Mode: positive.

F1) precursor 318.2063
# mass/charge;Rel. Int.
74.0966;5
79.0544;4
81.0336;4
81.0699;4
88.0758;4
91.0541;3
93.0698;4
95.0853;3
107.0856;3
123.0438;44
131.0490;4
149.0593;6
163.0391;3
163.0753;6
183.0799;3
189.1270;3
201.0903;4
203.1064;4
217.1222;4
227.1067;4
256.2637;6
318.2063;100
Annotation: Composition C19H28NO3+; not identified further. Eluted at 3.5 min.
Assigned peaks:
- m/z 74.0966 C4H12N+
- m/z 79.0544 C6H7+
- m/z 81.0336 C5H5O+
- m/z 81.0699 C6H9+
- m/z 88.0758 C4H10NO+
- m/z 91.0541 C7H7+
- m/z 93.0698 C7H9+
- m/z 95.0853 C7H11+
- m/z 107.0856 C8H11+
- m/z 123.0438 C7H7O2+ loss of C12H21NO
- m/z 131.0490 C9H7O+ loss of C10H21NO2
- m/z 149.0593 C9H9O2+ loss of C10H19NO
- m/z 163.0391 C9H7O3+ loss of C10H21N
- m/z 163.0753 C10H11O2+ loss of C9H17NO
- m/z 189.1270 C13H17O+ loss of C6H11NO2
- m/z 201.0903 C13H13O2+ loss of C6H15NO
- m/z 203.1064 C13H15O2+ loss of C6H13NO
- m/z 217.1222 C14H17O2+ loss of C5H11NO
- m/z 318.2063 precursor

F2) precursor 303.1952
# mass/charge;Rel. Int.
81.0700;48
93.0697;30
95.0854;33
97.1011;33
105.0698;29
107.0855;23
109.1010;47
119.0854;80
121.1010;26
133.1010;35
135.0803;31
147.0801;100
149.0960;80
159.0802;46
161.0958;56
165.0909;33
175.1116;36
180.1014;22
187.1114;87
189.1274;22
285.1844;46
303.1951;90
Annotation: Composition C19H27O3+; not identified further. Eluted at 3.4 min.
Assigned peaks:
- m/z 81.0700 C6H9+
- m/z 93.0697 C7H9+
- m/z 95.0854 C7H11+
- m/z 97.1011 C7H13+
- m/z 105.0698 C8H9+ loss of C11H18O3
- m/z 107.0855 C8H11+ loss of C11H16O3
- m/z 109.1010 C8H13+ loss of C11H14O3
- m/z 119.0854 C9H11+ loss of C10H16O3
- m/z 135.0803 C9H11O+ loss of C10H16O2
- m/z 147.0801 C10H11O+ loss of C9H16O2
- m/z 149.0960 C10H13O+ loss of C9H14O2
- m/z 159.0802 C11H11O+ loss of C8H16O2
- m/z 161.0958 C11H13O+ loss of C8H14O2
- m/z 165.0909 C10H13O2+ loss of C9H14O
- m/z 175.1116 C12H15O+ loss of C7H12O2
- m/z 187.1114 C13H15O+ loss of C6H12O2
- m/z 189.1274 C13H17O+ loss of C6H10O2
- m/z 285.1844 C19H25O2+ loss of H2O
- m/z 303.1951 precursor

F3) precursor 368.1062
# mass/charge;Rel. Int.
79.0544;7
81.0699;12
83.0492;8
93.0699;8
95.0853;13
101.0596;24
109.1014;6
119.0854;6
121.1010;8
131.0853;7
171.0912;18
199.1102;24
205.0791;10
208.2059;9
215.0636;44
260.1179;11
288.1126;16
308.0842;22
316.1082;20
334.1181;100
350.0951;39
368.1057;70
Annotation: Best ion formula, uncertain: C19H18N3O3S+. Eluted at 3.5 min.
Assigned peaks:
- m/z 79.0544 C6H7+
- m/z 81.0699 C6H9+
- m/z 83.0492 C5H7O+
- m/z 93.0699 C7H9+
- m/z 95.0853 C7H11+
- m/z 101.0596 C5H9O2+
- m/z 119.0854 C9H11+
- m/z 131.0853 C10H11+
- m/z 171.0912 C11H11N2+ loss of C8H7NO3S
- m/z 199.1102 C12H13N3+•
- m/z 205.0791 C11H13N2S+ loss of C8H5NO3
- m/z 215.0636 C12H11N2S+ loss of C7H7NO3
- m/z 260.1179 C17H14N3+ loss of C2H4O3S
- m/z 288.1126 C18H14N3O+ loss of CH4O2S
- m/z 308.0842 C17H14N3OS+ loss of C2H4O2
- m/z 316.1082 C19H14N3O2+ loss of H4OS
- m/z 334.1181 C19H16N3O3+ loss of H2S
- m/z 350.0951 C19H16N3O2S+ loss of H2O
- m/z 368.1057 precursor

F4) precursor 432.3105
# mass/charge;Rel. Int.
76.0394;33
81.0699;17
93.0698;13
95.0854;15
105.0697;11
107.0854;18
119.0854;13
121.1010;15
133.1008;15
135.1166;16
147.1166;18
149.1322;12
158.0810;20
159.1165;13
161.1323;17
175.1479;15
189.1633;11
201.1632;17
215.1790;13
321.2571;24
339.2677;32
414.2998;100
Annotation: [M+H-H2O]+ of Glycoursodeoxycholic acid (C26H43NO5); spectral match. CC(CCC(=O)NCC(=O)O)C1CCC2C3C(O)CC4CC(O)CCC4(C)C3CCC12C. Eluted at 3.5 min.
Assigned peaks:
- m/z 76.0394 C2H6NO2+
- m/z 81.0699 C6H9+
- m/z 93.0698 C7H9+
- m/z 95.0854 C7H11+
- m/z 105.0697 C8H9+
- m/z 107.0854 C8H11+
- m/z 119.0854 C9H11+
- m/z 147.1166 C11H15+
- m/z 149.1322 C11H17+
- m/z 158.0810 C7H12NO3+ (*C(C)CCC(=O)NCC(=O)O)
- m/z 159.1165 C12H15+
- m/z 161.1323 C12H17+
- m/z 175.1479 C13H19+
- m/z 189.1633 C14H21+
- m/z 201.1632 C15H21+
- m/z 215.1790 C16H23+
- m/z 321.2571 C24H33+ loss of C2H9NO4
- m/z 339.2677 C24H35O+ loss of C2H7NO3
- m/z 414.2998 C26H40NO3+ loss of H2O

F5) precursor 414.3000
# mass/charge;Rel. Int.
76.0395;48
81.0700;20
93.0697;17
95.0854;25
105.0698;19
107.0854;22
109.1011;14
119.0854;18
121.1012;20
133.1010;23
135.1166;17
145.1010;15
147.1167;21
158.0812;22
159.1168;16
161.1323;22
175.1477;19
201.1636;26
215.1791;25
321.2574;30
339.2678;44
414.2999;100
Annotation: Composition C26H40NO3+; not identified further. Class: Steroids and steroid derivatives. Co-elutes with F4, which gives this ion as a fragment: possibly formed in the source. Eluted at 3.5 min.
Assigned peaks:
- m/z 76.0395 C2H6NO2+
- m/z 81.0700 C6H9+
- m/z 93.0697 C7H9+
- m/z 95.0854 C7H11+
- m/z 105.0698 C8H9+
- m/z 107.0854 C8H11+
- m/z 109.1011 C8H13+
- m/z 119.0854 C9H11+
- m/z 145.1010 C11H13+
- m/z 147.1167 C11H15+
- m/z 158.0812 C7H12NO3+
- m/z 159.1168 C12H15+
- m/z 161.1323 C12H17+
- m/z 175.1477 C13H19+
- m/z 201.1636 C15H21+
- m/z 215.1791 C16H23+ loss of C10H17NO3
- m/z 321.2574 C24H33+ loss of C2H7NO3
- m/z 339.2678 C24H35O+ loss of C2H5NO2
- m/z 414.2999 precursor

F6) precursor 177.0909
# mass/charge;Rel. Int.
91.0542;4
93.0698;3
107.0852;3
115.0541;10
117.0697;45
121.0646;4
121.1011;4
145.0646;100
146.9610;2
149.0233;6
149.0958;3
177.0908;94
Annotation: Composition C11H13O2+; not identified further. Eluted at 3.5 min.
Assigned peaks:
- m/z 115.0541 C9H7+ loss of C2H6O2
- m/z 117.0697 C9H9+ loss of C2H4O2
- m/z 145.0646 C10H9O+ loss of CH4O
- m/z 177.0908 precursor

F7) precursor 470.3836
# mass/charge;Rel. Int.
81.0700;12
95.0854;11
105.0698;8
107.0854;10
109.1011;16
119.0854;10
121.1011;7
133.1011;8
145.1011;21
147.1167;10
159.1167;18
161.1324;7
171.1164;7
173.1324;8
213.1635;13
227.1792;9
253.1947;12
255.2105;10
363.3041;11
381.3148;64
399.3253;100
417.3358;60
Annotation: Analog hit: trihydroxycholestanoic acid | CC(CCCC(C)C1CCC2C3C(O)CC4CC(O)CCC4(C)C3CC(O)C12C)C(=O)O | [M+NH4]+ | delta +2.0157 | +H2. Formula C27H48O5, [M+NH4]+. Suggests two more hydrogens (a reduced form). The link is tentative. Eluted at 3.5 min.
Assigned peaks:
- m/z 81.0700 C6H9+
- m/z 95.0854 C7H11+
- m/z 105.0698 C8H9+
- m/z 107.0854 C8H11+
- m/z 109.1011 C8H13+
- m/z 119.0854 C9H11+
- m/z 145.1011 C11H13+
- m/z 147.1167 C11H15+
- m/z 159.1167 C12H15+
- m/z 161.1324 C12H17+
- m/z 171.1164 C13H15+
- m/z 173.1324 C13H17+
- m/z 213.1635 C16H21+
- m/z 227.1792 C17H23+
- m/z 253.1947 C19H25+
- m/z 255.2105 C19H27+
- m/z 381.3148 C27H41O+ loss of H11NO4
- m/z 399.3253 C27H43O2+ loss of H9NO3
- m/z 417.3358 C27H45O3+ loss of 2 H2O + NH3

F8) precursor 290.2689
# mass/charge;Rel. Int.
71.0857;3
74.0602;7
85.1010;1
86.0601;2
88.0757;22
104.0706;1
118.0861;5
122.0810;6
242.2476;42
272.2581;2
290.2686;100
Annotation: Best ion formula, uncertain: C16H36NO3+. Eluted at 3.5 min.
Assigned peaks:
- m/z 71.0857 C5H11+
- m/z 74.0602 C3H8NO+
- m/z 86.0601 C4H8NO+
- m/z 88.0757 C4H10NO+
- m/z 118.0861 C5H12NO2+ loss of C11H24O
- m/z 122.0810 C4H12NO3+ loss of C12H24
- m/z 242.2476 C15H32NO+ loss of CH4O2
- m/z 272.2581 C16H34NO2+ loss of H2O
- m/z 290.2686 precursor

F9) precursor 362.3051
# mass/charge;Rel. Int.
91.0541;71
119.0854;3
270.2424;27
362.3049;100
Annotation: Composition C23H40NO2+; not identified further. Eluted at 3.4 min.
Assigned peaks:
- m/z 91.0541 C7H7+
- m/z 270.2424 C16H32NO2+ loss of C7H8
- m/z 362.3049 precursor

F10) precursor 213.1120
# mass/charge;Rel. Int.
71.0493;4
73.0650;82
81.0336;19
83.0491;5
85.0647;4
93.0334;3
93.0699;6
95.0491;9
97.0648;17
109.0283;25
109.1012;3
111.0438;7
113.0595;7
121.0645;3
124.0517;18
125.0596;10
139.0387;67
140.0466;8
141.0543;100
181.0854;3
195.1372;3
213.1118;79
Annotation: Composition C11H17O4+; not identified further. Eluted at 3.4 min.
Assigned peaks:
- m/z 73.0650 C4H9O+ loss of C7H8O3
- m/z 81.0336 C5H5O+ loss of C6H12O3
- m/z 83.0491 C5H7O+ loss of C6H10O3
- m/z 93.0699 C7H9+ loss of C4H8O4
- m/z 95.0491 C6H7O+ loss of C5H10O3
- m/z 97.0648 C6H9O+ loss of C5H8O3
- m/z 109.0283 C6H5O2+ loss of C5H12O2
- m/z 111.0438 C6H7O2+ loss of C5H10O2
- m/z 113.0595 C6H9O2+ loss of C5H8O2
- m/z 124.0517 C7H8O2+•
- m/z 125.0596 C7H9O2+ loss of C4H8O2
- m/z 139.0387 C7H7O3+ loss of C4H10O
- m/z 141.0543 C7H9O3+ loss of C4H8O
- m/z 213.1118 precursor

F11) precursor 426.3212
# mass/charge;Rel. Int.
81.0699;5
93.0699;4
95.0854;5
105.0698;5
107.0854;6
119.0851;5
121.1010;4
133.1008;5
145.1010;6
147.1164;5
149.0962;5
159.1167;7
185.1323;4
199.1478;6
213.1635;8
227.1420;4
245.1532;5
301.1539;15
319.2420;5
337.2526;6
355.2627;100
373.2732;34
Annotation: Putatively cholic acid (C24H40O5, [M+NH4]+): CC(CCC(=O)O)C1CCC2C3C(O)CC4CC(O)CCC4(C)C3CC(O)C12C. Belongs to Steroids and steroid derivatives. Eluted at 3.4 min.
Assigned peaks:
- m/z 81.0699 C6H9+
- m/z 93.0699 C7H9+
- m/z 95.0854 C7H11+
- m/z 105.0698 C8H9+
- m/z 107.0854 C8H11+
- m/z 119.0851 C9H11+
- m/z 145.1010 C11H13+
- m/z 147.1164 C11H15+
- m/z 159.1167 C12H15+
- m/z 185.1323 C14H17+
- m/z 199.1478 C15H19+
- m/z 213.1635 C16H21+
- m/z 227.1420 C16H19O+ loss of C8H25NO4
- m/z 337.2526 C24H33O+ loss of H11NO4
- m/z 355.2627 C24H35O2+ loss of H9NO3
- m/z 373.2732 C24H37O3+ loss of 2 H2O + NH3

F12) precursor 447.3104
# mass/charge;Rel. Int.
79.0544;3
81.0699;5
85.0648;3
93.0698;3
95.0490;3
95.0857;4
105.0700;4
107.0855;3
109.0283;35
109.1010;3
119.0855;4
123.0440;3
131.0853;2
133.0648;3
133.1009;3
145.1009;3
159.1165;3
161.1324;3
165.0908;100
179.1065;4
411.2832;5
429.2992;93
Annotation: Composition C27H43O5+; not identified further. Eluted at 3.4 min.
Assigned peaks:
- m/z 81.0699 C6H9+
- m/z 105.0700 C8H9+
- m/z 109.0283 C6H5O2+
- m/z 165.0908 C10H13O2+
- m/z 179.1065 C11H15O2+
- m/z 429.2992 C27H41O4+ loss of H2O

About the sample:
Organisms in the study include: Homo sapiens, Solanum lycopersicum
Mass spectrometer: Q Exactive
This injection: group: mixture percent fecal 1_fecal 2_tomato_serum: 75_0_0_25; extract: 70/30 methanol/water, SPE; method: C18-RTshift chromatography, positive mode, Q Exactive; material: mixture of extracts
Study: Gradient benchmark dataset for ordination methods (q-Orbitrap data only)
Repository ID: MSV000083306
